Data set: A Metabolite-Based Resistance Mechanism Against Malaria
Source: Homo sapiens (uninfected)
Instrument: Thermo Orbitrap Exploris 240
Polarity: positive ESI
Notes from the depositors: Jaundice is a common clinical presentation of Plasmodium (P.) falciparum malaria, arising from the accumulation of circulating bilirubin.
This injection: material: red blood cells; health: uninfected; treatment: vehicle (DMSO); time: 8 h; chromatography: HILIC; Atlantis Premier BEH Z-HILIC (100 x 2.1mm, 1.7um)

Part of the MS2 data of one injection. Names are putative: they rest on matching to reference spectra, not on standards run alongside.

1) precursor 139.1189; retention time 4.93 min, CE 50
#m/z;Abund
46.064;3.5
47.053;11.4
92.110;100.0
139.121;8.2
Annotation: Not annotated.

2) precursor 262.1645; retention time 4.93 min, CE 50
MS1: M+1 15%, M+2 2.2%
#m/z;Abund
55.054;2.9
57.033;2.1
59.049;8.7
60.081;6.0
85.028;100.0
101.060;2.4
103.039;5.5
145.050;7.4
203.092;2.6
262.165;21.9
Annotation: acylcarnitine; CAR 5:0;O; C12H23NO5; [M+H]+. Only the carbons, unsaturation and extra oxygens of the chain are known.
Assigned peaks: 262.165 C12H24NO5+ precursor; 145.050 C6H9O4+; 103.039 C4H7O3+; 85.028 C4H5O2+; 60.081 C3H10N+; 59.049 C3H7O+

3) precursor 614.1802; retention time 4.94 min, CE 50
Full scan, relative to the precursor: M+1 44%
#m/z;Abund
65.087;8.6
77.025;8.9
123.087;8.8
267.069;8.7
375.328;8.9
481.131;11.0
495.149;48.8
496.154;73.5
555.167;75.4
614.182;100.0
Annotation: No annotation.

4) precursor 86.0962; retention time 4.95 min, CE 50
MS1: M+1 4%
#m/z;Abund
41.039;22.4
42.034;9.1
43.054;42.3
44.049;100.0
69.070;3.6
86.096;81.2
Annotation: The ion is C5H12N+. May be an in-source fragment. Estimated probability 1.00.
Assigned peaks: 86.096 C5H12N+ precursor; 44.049 C2H6N+ (C3H6 lost); 43.054 C3H7+ (C2H5N lost); 42.034 C2H4N+ (C3H8 lost); 41.039 C3H5+ (C2H7N lost)

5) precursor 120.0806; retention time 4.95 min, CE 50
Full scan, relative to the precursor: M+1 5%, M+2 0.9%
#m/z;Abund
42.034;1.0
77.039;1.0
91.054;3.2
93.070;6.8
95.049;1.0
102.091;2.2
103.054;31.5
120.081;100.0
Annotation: The ion is C8H10N+. May be an in-source fragment. Estimated probability 1.00.
Assigned peaks: 120.081 C8H10N+ precursor; 103.054 C8H7+ (NH3 lost); 93.070 C7H9+ (HCN lost); 91.054 C7H7+ (CH3N lost)

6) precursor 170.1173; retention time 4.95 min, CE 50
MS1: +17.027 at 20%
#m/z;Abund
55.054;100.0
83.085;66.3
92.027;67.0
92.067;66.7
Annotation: The ion is C9H16NO2+. Estimated probability 1.00.
Assigned peaks: 83.085 C6H11+ (C3H5NO2 lost); 55.054 C4H7+

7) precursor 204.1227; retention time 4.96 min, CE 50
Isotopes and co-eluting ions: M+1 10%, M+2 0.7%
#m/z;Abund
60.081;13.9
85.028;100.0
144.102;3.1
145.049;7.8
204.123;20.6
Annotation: The ion is C9H18NO4+. Likely class: Carboxylic acids and derivatives. Estimated probability 1.00.
Assigned peaks: 204.123 C9H18NO4+ precursor; 145.049 C6H9O4+ (C3H9N lost); 85.028 C4H5O2+; 60.081 C3H10N+

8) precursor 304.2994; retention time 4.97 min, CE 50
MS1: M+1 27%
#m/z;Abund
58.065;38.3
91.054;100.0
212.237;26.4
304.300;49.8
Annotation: Benzododecinium, CCCCCCCCCCCC[N+](C)(C)Cc1ccccc1 or a close isomer (C21H38N, [M]+). Likely class: Benzene and substituted derivatives. Estimated probability 0.97.
Assigned peaks: 304.300 C21H38N+ precursor; 212.237 C14H30N+ (C7H8 lost); 91.054 C7H7+; 58.065 C3H8N+
Ranked candidates for C21H38N [M]+: Benzododecinium, CCCCCCCCCCCC[N+](C)(C)Cc1ccccc1: 97%; none of these: 3%

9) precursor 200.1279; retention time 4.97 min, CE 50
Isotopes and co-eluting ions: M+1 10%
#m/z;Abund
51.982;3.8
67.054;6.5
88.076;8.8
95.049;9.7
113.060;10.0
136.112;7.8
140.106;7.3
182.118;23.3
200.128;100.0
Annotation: Likely formula C10H17NO3 ([M+H]+, ion C10H18NO3+). Estimated probability 0.97.
Assigned peaks: 200.128 C10H18NO3+ precursor; 182.118 C10H16NO2+ (H2O lost); 140.106 C8H14NO+ (C2H4O2 lost); 136.112 C9H14N+ (CH2O2 + H2O lost); 113.060 C6H9O2+ (C4H9NO lost); 95.049 C6H7O+; 88.076 C4H10NO+; 67.054 C5H7+

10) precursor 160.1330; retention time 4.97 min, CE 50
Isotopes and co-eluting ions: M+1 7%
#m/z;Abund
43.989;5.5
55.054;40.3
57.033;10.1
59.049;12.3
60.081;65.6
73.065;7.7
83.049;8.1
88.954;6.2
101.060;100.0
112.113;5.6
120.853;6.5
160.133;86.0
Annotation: The ion is C8H18NO2+. Estimated probability 1.00.
Assigned peaks: 160.133 C8H18NO2+ precursor; 112.113 C7H14N+ (CH4O2 lost); 101.060 C5H9O2+ (C3H9N lost); 83.049 C5H7O+ (C3H11NO lost); 73.065 C4H9O+ (C4H9NO lost); 60.081 C3H10N+; 59.049 C3H7O+; 57.033 C3H5O+; 55.054 C4H7+

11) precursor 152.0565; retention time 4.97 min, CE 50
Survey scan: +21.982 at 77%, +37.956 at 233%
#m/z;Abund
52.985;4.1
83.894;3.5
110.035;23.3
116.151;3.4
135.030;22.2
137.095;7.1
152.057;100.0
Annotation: The ion is C5H6N5O+. Estimated probability 1.00.
Assigned peaks: 152.057 C5H6N5O+ precursor; 135.030 C5H3N4O+ (NH3 lost); 110.035 C4H4N3O+ (CH2N2 lost)

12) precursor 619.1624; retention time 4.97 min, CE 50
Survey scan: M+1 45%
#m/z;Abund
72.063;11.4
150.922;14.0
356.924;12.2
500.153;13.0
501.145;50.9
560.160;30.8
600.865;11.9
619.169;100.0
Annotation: Unknown.

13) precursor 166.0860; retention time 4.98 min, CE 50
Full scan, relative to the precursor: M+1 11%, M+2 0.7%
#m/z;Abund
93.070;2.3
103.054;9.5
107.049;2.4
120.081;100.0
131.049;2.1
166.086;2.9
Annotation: Level 2: Phenylalanine | C9H11NO2 | [M+H]+ | NC(Cc1ccccc1)C(=O)O. Belongs to Organic acids and derivatives > Carboxylic acids and derivatives.
Assigned peaks: 166.086 C9H12NO2+ precursor; 131.049 C9H7O+ (H2O + NH3 lost); 120.081 C8H10N+ (CH2O2 lost); 107.049 C7H7O+ (C2H5NO lost); 103.054 C8H7+ (CH5NO2 lost); 93.070 C7H9+ (C2H3NO2 lost)

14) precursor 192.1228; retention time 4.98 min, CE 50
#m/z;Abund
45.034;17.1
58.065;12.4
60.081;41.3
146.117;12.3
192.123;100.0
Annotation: The ion is C8H18NO4+. Estimated probability 1.00.
Assigned peaks: 192.123 C8H18NO4+ precursor; 146.117 C7H16NO2+ (CH2O2 lost); 60.081 C3H10N+; 58.065 C3H8N+; 45.034 C2H5O+

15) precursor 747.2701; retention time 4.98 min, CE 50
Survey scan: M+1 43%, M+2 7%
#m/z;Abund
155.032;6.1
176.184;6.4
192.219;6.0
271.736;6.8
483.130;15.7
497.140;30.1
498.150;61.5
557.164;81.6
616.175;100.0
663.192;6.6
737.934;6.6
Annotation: No confident match or formula.

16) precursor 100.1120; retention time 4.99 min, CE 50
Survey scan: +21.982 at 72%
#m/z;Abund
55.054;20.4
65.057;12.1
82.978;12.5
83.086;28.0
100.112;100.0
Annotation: The ion is C6H14N+. Estimated probability 1.00.
Assigned peaks: 100.112 C6H14N+ precursor; 83.086 C6H11+ (NH3 lost); 55.054 C4H7+ (C2H7N lost)

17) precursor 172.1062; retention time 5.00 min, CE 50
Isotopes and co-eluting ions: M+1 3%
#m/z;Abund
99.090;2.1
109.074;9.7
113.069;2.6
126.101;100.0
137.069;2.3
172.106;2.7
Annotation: Unassigned.

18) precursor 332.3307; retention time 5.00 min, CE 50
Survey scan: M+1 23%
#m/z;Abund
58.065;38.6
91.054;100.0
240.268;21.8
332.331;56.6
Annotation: Benzyl-dimethyl-tetradecylammonium, CCCCCCCCCCCCCC[N+](C)(C)Cc1ccccc1 or a close isomer (C23H42N, [M]+). Likely class: Benzene and substituted derivatives. Estimated probability 0.97.
Assigned peaks: 332.331 C23H42N+ precursor; 240.268 C16H34N+ (C7H8 lost); 91.054 C7H7+; 58.065 C3H8N+
Ranked candidates for C23H42N [M]+: Benzyl-dimethyl-tetradecylammonium, CCCCCCCCCCCCCC[N+](C)(C)Cc1ccccc1: 97%; none of these: 3%

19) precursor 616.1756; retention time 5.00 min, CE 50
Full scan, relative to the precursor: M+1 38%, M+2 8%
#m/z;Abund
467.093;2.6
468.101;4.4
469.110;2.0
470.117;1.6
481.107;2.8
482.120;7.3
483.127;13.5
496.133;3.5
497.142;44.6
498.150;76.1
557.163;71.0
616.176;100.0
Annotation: No confident match or formula.

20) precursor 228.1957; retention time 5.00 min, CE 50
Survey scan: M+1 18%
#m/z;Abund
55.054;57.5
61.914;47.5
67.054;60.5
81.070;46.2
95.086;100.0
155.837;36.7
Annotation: The ion is C13H26NO2+. Estimated probability 1.00.
Assigned peaks: 95.086 C7H11+; 81.070 C6H9+; 67.054 C5H7+; 55.054 C4H7+

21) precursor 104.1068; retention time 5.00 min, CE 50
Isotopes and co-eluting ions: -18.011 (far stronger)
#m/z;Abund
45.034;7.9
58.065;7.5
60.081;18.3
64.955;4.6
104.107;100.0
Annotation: The ion is C5H14NO+. Likely class: Organonitrogen compounds. Estimated probability 1.00.
Assigned peaks: 104.107 C5H14NO+ precursor; 60.081 C3H10N+ (C2H4O lost); 58.065 C3H8N+ (C2H6O lost); 45.034 C2H5O+ (C3H9N lost)

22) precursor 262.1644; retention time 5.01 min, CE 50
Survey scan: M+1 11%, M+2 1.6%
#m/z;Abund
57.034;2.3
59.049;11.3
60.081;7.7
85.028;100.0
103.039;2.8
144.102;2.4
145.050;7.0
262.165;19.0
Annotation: Level 3: CAR 5:0;O | C12H23NO5 | [M+H]+.
Assigned peaks: 262.165 C12H24NO5+ precursor; 145.050 C6H9O4+; 85.028 C4H5O2+; 60.081 C3H10N+; 59.049 C3H7O+

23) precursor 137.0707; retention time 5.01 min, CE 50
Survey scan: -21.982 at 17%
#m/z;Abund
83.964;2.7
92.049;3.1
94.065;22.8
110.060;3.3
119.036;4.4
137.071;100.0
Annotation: The ion is C7H9N2O+. Estimated probability 1.00.
Assigned peaks: 137.071 C7H9N2O+ precursor; 119.036 C7H5NO+•; 110.060 C6H8NO+ (HCN lost); 94.065 C6H8N+ (HNCO lost); 92.049 C6H6N+ (CH3NO lost)

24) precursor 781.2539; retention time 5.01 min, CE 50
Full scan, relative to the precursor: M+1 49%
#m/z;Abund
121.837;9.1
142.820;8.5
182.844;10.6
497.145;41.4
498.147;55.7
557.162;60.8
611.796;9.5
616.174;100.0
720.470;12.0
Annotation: Unknown.

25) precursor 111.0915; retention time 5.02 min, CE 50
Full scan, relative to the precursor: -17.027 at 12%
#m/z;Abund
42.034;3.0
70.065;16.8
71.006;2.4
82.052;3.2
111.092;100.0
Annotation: The ion is C6H11N2+. Estimated probability 0.99.
Assigned peaks: 111.092 C6H11N2+ precursor; 70.065 C4H8N+ (C2H3N lost); 42.034 C2H4N+ (C4H7N lost)

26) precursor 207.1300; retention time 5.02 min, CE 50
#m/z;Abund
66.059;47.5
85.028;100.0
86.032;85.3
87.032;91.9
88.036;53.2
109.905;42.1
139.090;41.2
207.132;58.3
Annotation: Unassigned.

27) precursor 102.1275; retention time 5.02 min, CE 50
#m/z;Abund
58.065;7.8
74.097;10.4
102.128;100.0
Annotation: Likely formula C6H15N ([M+H]+, ion C6H16N+). Likely class: Organonitrogen compounds. Estimated probability 0.91.
Assigned peaks: 102.128 C6H16N+ precursor; 74.097 C4H12N+ (C2H4 lost); 58.065 C3H8N+ (C3H8 lost)
Ranked candidates for C6H15N [M+H]+: Triethylamine, CCN(CC)CC: 45%; none of these: 55%

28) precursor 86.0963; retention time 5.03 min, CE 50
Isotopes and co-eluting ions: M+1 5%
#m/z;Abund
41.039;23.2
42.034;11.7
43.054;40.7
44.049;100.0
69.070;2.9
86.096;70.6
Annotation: The ion is C5H12N+. May be an in-source fragment. Estimated probability 1.00.
Assigned peaks: 86.096 C5H12N+ precursor; 44.049 C2H6N+ (C3H6 lost); 43.054 C3H7+ (C2H5N lost); 42.034 C2H4N+ (C3H8 lost); 41.039 C3H5+ (C2H7N lost)

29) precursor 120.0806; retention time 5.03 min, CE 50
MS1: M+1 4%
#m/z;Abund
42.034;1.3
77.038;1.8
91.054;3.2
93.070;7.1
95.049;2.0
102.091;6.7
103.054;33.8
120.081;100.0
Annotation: The ion is C8H10N+. May be an in-source fragment. Estimated probability 1.00.
Assigned peaks: 120.081 C8H10N+ precursor; 103.054 C8H7+ (NH3 lost); 93.070 C7H9+ (HCN lost); 91.054 C7H7+ (CH3N lost); 77.038 C6H5+ (C2H5N lost)
